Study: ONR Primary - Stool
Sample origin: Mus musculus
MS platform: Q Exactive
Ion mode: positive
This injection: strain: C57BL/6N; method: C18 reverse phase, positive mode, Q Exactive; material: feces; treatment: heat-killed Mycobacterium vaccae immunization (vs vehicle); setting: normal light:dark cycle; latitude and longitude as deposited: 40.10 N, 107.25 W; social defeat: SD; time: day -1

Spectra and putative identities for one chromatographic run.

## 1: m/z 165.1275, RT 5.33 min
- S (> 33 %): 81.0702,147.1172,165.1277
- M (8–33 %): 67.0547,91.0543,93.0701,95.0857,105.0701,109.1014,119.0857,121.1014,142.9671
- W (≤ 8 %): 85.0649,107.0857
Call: The ion is C11H17O+. Likely class: Organooxygen compounds.
Fragment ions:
67.0547 C5H7+
81.0702 C6H9+
85.0649 C5H9O+
91.0543 C7H7+
93.0701 C7H9+
95.0857 C7H11+
105.0701 C8H9+
107.0857 C8H11+
109.1014 C8H13+
119.0857 C9H11+
121.1014 C9H13+
147.1172 C11H15+
165.1277 C11H17O+ precursor

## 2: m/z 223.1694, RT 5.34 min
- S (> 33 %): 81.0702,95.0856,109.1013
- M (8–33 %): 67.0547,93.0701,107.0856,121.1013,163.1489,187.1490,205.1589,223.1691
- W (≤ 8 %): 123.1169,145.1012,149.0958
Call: The ion is C14H23O2+.
Fragment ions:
67.0547 C5H7+
81.0702 C6H9+
93.0701 C7H9+
95.0856 C7H11+
107.0856 C8H11+
109.1013 C8H13+
121.1013 C9H13+
123.1169 C9H15+
145.1012 C11H13+
149.0958 C10H13O+
163.1489 C12H19+
187.1490 C14H19+
205.1589 C14H21O+
223.1691 C14H23O2+ precursor

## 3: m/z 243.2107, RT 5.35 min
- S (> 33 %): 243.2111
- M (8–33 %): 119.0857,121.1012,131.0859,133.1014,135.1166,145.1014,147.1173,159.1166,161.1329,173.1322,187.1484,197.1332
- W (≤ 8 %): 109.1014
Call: The ion is C18H27+.
Fragment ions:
109.1014 C8H13+
119.0857 C9H11+
121.1012 C9H13+
131.0859 C10H11+
133.1014 C10H13+
135.1166 C10H15+
145.1014 C11H13+
147.1173 C11H15+
159.1166 C12H15+
161.1329 C12H17+
173.1322 C13H17+
187.1484 C14H19+
243.2111 C18H27+ precursor

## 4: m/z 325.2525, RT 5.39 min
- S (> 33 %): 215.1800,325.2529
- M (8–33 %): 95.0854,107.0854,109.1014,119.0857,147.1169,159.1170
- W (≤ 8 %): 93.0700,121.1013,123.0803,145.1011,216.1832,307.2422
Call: The ion is C23H33O+.
Fragment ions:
93.0700 C7H9+
95.0854 C7H11+
107.0854 C8H11+
109.1014 C8H13+
119.0857 C9H11+
121.1013 C9H13+
123.0803 C8H11O+
145.1011 C11H13+
147.1169 C11H15+
159.1170 C12H15+
215.1800 C16H23+
307.2422 C23H31+
325.2529 C23H33O+ precursor

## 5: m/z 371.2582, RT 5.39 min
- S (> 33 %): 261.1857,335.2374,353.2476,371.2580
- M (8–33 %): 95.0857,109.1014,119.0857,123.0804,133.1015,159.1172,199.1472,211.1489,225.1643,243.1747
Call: The ion is C24H35O3+. Likely class: Steroids and steroid derivatives.
Fragment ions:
95.0857 C7H11+
109.1014 C8H13+
119.0857 C9H11+
123.0804 C8H11O+
133.1015 C10H13+
159.1172 C12H15+
211.1489 C16H19+
225.1643 C17H21+
243.1747 C17H23O+
261.1857 C17H25O2+
335.2374 C24H31O+
353.2476 C24H33O2+
371.2580 C24H35O3+ precursor

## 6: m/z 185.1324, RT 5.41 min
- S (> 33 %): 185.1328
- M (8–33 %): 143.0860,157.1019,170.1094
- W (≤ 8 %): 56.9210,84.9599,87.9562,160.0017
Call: The ion is C14H17+.
Fragment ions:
143.0860 C11H11+
157.1019 C12H13+
170.1094 C13H14+•
185.1328 C14H17+ precursor

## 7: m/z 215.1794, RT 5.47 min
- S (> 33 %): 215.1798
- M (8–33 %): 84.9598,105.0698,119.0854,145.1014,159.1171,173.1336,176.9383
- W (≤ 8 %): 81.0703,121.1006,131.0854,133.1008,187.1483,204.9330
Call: The ion is C16H23+.
Fragment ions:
81.0703 C6H9+
105.0698 C8H9+
119.0854 C9H11+
121.1006 C9H13+
131.0854 C10H11+
133.1008 C10H13+
145.1014 C11H13+
159.1171 C12H15+
173.1336 C13H17+
187.1483 C14H19+
215.1798 C16H23+ precursor

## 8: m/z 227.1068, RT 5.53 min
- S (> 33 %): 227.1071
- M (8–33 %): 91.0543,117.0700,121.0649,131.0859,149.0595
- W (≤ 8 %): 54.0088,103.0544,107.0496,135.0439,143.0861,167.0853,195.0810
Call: The ion is C15H15O2+.
Fragment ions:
91.0543 C7H7+
103.0544 C8H7+
107.0496 C7H7O+
117.0700 C9H9+
121.0649 C8H9O+
131.0859 C10H11+
135.0439 C8H7O2+
143.0861 C11H11+
149.0595 C9H9O2+
167.0853 C13H11+
195.0810 C14H11O+
227.1071 C15H15O2+ precursor

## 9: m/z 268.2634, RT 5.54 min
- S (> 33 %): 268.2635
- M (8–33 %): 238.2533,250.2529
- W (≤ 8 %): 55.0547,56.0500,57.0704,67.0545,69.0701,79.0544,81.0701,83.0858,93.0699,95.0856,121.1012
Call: The ion is C17H34NO+.
Fragment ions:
55.0547 C4H7+
56.0500 C3H6N+
57.0704 C4H9+
67.0545 C5H7+
69.0701 C5H9+
79.0544 C6H7+
81.0701 C6H9+
83.0858 C6H11+
93.0699 C7H9+
95.0856 C7H11+
121.1012 C9H13+
238.2533 C16H32N+
250.2529 C17H32N+
268.2635 C17H34NO+ precursor

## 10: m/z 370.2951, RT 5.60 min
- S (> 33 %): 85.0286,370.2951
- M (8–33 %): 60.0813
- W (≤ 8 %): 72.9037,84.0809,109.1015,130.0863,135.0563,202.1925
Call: The ion is C21H40NO4+. Likely class: Fatty Acyls.
Fragment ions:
60.0813 C3H10N+
85.0286 C4H5O2+
370.2951 C21H40NO4+ precursor

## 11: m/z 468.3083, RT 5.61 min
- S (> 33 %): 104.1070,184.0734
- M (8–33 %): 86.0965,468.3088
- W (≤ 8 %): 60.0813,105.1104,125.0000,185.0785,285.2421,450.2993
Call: Lipid: LPC 14:0 (C22H46NO7P, [M+H]+).
Fragment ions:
60.0813 C3H10N+
86.0965 C5H12N+
104.1070 C5H14NO+
125.0000 C2H6O4P+
184.0734 C5H15NO4P+
450.2993 C22H45NO6P+
468.3088 C22H47NO7P+ precursor

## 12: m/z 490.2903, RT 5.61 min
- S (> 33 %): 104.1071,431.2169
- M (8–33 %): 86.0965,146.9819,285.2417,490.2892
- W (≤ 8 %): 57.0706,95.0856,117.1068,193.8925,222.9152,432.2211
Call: LPC 14:0, C22H46NO7P, [M+Na]+ (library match). Belongs to lysophosphatidylcholine.
Fragment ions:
86.0965 C5H12N+
104.1071 C5H14NO+
146.9819 C2H5NaO4P+
285.2417 C17H33O3+
431.2169 C19H37NaO7P+
490.2892 C22H46NNaO7P+ precursor
